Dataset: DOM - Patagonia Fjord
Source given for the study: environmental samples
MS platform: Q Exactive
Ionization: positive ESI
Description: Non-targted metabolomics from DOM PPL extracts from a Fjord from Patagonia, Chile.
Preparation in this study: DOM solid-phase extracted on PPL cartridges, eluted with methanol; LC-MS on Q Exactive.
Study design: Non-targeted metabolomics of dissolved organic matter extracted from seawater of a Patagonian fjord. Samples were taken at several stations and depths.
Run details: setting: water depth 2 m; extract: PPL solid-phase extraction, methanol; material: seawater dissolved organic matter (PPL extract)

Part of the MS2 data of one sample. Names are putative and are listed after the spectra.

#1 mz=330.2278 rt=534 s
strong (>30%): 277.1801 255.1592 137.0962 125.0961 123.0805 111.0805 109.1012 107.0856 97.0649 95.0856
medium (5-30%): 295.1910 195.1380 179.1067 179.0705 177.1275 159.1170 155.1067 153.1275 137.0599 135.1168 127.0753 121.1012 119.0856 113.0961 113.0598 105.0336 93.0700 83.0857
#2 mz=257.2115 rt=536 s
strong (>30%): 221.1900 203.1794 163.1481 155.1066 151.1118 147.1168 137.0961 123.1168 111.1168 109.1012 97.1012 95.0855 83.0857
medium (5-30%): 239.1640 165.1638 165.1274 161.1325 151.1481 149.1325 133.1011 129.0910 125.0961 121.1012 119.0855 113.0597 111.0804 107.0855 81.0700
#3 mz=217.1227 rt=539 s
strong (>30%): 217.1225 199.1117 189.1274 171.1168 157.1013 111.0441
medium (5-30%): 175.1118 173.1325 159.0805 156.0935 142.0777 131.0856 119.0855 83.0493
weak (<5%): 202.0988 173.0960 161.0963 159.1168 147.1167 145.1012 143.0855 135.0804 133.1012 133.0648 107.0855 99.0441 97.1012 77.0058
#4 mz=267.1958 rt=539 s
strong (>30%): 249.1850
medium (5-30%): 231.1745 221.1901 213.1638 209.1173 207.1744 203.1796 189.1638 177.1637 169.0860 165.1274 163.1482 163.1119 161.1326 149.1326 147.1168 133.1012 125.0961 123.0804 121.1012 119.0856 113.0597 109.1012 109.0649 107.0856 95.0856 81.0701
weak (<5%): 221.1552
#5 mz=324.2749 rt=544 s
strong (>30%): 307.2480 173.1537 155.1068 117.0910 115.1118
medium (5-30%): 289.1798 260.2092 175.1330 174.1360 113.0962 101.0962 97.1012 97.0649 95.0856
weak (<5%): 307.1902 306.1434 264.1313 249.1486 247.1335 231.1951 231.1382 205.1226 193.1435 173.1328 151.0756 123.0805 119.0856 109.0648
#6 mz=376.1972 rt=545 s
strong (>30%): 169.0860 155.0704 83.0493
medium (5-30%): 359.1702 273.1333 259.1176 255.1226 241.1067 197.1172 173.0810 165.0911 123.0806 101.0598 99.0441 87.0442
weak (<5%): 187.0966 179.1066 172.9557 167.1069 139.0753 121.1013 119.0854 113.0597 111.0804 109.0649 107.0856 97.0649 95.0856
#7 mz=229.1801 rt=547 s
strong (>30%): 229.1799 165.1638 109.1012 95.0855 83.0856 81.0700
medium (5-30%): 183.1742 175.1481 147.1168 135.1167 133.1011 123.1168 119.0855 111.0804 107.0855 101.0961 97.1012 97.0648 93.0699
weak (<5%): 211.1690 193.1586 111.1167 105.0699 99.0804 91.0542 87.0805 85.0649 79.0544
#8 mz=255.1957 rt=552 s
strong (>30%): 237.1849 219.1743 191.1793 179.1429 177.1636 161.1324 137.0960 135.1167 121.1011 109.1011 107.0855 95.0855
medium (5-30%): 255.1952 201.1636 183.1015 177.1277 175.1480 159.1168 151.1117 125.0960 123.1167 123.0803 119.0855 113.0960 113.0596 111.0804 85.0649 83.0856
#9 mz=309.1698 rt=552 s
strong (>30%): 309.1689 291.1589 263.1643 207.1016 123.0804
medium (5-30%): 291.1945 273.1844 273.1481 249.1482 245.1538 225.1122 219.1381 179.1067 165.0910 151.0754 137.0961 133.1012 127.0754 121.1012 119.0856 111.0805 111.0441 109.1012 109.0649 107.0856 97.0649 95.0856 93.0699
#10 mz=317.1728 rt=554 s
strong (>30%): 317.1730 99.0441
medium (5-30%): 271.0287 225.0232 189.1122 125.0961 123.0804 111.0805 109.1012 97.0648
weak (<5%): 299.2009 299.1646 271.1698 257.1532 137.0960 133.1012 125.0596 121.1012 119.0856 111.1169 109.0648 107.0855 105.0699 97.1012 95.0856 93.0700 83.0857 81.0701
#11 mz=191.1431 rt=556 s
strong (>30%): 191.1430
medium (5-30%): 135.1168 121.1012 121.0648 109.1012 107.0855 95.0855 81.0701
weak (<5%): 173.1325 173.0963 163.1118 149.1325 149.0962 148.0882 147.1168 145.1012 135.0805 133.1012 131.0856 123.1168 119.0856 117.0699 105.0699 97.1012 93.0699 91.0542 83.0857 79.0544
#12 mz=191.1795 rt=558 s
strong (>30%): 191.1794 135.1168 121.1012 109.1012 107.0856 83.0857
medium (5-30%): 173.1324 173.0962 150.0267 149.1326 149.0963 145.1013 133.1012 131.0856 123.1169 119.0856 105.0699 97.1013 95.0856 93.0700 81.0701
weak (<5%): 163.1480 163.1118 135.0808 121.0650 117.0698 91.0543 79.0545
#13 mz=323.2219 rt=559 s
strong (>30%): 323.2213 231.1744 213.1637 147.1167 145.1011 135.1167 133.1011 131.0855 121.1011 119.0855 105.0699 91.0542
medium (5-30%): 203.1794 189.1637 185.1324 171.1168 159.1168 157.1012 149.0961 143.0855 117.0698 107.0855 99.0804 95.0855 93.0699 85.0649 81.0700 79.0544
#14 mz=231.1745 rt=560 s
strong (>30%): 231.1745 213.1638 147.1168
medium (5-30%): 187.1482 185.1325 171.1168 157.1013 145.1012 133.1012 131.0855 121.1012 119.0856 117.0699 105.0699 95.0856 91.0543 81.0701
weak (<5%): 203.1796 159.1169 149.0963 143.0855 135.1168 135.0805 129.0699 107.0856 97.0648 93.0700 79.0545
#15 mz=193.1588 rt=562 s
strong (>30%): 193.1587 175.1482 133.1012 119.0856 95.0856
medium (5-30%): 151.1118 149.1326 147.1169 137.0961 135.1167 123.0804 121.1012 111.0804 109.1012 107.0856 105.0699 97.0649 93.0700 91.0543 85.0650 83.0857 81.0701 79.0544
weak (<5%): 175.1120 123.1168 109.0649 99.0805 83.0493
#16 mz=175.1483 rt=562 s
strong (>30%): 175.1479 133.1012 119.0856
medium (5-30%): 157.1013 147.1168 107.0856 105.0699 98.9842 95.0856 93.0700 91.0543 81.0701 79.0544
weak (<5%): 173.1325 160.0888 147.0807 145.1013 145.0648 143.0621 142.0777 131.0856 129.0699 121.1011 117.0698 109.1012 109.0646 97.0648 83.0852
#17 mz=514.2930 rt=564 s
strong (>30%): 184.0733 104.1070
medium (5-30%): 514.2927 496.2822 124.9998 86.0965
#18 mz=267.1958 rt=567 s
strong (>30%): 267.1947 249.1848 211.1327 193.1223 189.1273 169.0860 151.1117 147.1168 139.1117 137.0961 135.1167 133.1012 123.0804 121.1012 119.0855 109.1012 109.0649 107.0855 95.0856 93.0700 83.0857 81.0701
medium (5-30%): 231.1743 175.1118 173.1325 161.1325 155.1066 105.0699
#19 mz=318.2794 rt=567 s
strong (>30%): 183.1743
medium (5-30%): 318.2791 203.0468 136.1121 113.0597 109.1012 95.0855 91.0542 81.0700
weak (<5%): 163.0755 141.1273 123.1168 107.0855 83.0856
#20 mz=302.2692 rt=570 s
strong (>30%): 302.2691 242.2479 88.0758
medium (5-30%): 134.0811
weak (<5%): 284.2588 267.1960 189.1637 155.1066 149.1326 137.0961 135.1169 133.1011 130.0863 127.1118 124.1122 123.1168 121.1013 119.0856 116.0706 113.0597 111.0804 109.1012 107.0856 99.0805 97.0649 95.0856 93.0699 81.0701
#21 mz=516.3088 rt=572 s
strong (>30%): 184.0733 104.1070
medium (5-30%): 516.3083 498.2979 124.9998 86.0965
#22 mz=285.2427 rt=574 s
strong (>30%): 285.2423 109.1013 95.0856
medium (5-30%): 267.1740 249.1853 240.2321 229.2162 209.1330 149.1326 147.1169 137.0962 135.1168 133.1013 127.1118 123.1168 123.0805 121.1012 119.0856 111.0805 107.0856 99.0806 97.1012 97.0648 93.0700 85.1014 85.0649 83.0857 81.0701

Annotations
1 (330.2278): Ion formula C17H32NO5+; adduct and structure open.
2 (257.2115): Ion formula C15H29O3+; adduct and structure open.
3 (217.1227): Ion formula C14H17O2+; adduct and structure open.
4 (267.1958): Likely formula C16H26O3 ([M+H]+, ion C16H27O3+).
5 (324.2749): Likely formula C16H34O5 ([M+NH4]+, ion C16H38NO5+). Class: Organooxygen compounds.
Chance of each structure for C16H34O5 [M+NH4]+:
- CCCCOCC(C)OCC(C)OCC(C)OCC(C)O, p=0.45
- 3-[3-[3-(3-butoxypropoxy)propoxy]propoxy]propan-1-ol, CCCCOCCCOCCCOCCCOCCCO, p=0.16
- 2-[2-[2-(2-butoxypropoxy)propoxy]propoxy]propan-1-ol, CCCCOC(C)COC(C)COC(C)COC(C)CO, p=0.04
- not listed, p=0.35
6 (376.1972): Likely formula C17H26O8 ([M+NH4]+, ion C17H30NO8+). Class: Carboxylic acids and derivatives.
Chance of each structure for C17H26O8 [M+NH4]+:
- CC1CCC(=O)OC(C)CC(=O)OC(C)CC(=O)OC(C)CC(=O)O1 (in silico), p=0.16
- not listed, p=0.84
7 (229.1801): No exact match. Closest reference: Brassylic acid, O=C(O)CCCCCCCCCCCC(=O)O ([M+H-H2O]+ 227.1642), shifted by +2.0157 (+H2). Ion formula C13H25O3+. Likely change: two more hydrogens (a reduced form). The formula is firmer than the structure.
8 (255.1957): Ion formula C15H27O3+; adduct and structure open.
9 (309.1698): Ion formula C17H25O5+; adduct and structure open.
10 (317.1728): Ion formula C17H26NaO4+; adduct and structure open. This ion alone may not settle the call.
11 (191.1431): Ion formula C13H19O+; adduct and structure open.
Chance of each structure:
- 4-[(E)-but-2-enylidene]-3,5,5-trimethylcyclohex-2-en-1-one, CC=CC=C1C(C)=CC(=O)CC1(C)C as [M+H]+, p=0.06
- 4-Oxo-.beta.-isodamascol, C=C(C)C(O)C1=C(C)C(=O)CCC1(C)C as [M+H-H2O]+, p=0.04
- CC12C=CC(=O)CC1C(C)(C)C(O)CC2 as [M+H-H2O]+, p=0.03
- not listed, p=0.87
12 (191.1795): Ion formula C14H23+; adduct and structure open.
13 (323.2219): Ion formula C19H31O4+; adduct and structure open.
14 (231.1745): Ion formula C16H23O+; adduct and structure open. Co-elutes with 13, which gives this ion as a fragment: possibly formed in the source.
15 (193.1588): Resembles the [M+H]+ spectrum of b-Caryophyllene oxide (C=C1CCC2OC2(C)CCC2C1CC2(C)C, m/z 221.1900); the precursor differs by -C2H4. Likely C13H20O, observed as [M+H]+. The formula is firmer than the structure.
16 (175.1483): Ion formula C13H19+; adduct and structure open. Possibly formed in the source.
17 (514.2930): lysophosphatidylcholine; LPC 18:5; C26H44NO7P; [M+H]+.
18 (267.1958): Ion formula C16H27O3+; adduct and structure open.
19 (318.2794): Ion formula C21H36NO+; adduct and structure open.
20 (302.2692): Ion formula C17H36NO3+; adduct and structure open.
21 (516.3088): lysophosphatidylcholine; LPC 18:4; C26H46NO7P; [M+H]+.
22 (285.2427): Ion formula C17H33O3+; adduct and structure open.
